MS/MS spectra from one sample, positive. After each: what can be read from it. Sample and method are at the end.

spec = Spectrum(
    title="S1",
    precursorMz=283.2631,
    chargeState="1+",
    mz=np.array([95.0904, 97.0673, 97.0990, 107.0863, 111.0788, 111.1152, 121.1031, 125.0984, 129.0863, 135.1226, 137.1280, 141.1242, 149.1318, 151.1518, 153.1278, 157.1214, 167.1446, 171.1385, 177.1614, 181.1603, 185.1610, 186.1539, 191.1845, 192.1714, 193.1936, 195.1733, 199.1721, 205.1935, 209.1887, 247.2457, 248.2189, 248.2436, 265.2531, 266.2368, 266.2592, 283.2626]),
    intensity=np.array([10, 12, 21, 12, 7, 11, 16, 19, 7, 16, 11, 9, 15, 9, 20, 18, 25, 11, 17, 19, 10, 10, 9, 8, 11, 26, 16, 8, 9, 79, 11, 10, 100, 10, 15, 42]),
    ann=["", "", "", "C8H11+", "C7H11O+", "C8H15+", "", "", "", "", "", "", "C11H17+", "", "C10H17O+", "C9H17O2+", "C11H19O+", "C10H19O2+", "", "C12H21O+", "", "", "", "", "C14H25+ (loss of C4H10O2)", "C13H23O+ (loss of C5H12O)", "", "C15H25+ (loss of C3H10O2)", "C14H25O+ (loss of C4H10O)", "", "", "", "C18H33O+ (loss of H2O)", "", "", "C18H35O2+ precursor"]
)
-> Composition C18H35O2+; not identified further. Observed at 7.7 min.

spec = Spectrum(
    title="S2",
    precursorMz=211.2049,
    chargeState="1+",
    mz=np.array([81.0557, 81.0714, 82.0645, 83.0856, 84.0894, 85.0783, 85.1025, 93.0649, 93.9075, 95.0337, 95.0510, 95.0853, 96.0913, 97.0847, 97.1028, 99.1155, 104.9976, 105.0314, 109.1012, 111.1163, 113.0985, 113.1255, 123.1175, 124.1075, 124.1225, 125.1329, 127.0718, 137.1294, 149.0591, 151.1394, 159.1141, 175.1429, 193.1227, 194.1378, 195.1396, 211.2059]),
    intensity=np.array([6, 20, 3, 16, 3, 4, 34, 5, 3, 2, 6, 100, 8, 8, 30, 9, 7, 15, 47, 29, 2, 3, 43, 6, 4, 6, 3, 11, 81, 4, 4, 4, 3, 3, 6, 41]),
    ann=["", "C6H9+", "", "C6H11+", "", "", "C6H13+", "", "", "", "", "C7H11+", "", "", "C7H13+", "C7H15+", "", "", "C8H13+", "C8H15+", "", "", "C9H15+ (loss of C5H12O)", "", "", "C9H17+ (loss of C5H10O)", "", "", "", "", "", "", "", "", "", "C14H27O+ precursor"]
)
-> Composition C14H27O+; not identified further. Observed at 7.0 min.

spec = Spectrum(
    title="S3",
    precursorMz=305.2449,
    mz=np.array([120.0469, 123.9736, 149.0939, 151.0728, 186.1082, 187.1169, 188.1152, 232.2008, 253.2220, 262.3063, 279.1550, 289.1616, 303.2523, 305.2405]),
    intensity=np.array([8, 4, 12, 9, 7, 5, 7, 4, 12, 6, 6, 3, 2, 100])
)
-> No confident match or formula. Observed at 7.7 min.

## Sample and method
Organism or sample type: Homo sapiens
MS platform: maXis
Sample metadata: material: skin swab; extract: 80% methanol; clinical group: deceased; method: reverse phase C18, positive ESI, maXis II; treatment: decomposition of donor body outdoors
Dataset: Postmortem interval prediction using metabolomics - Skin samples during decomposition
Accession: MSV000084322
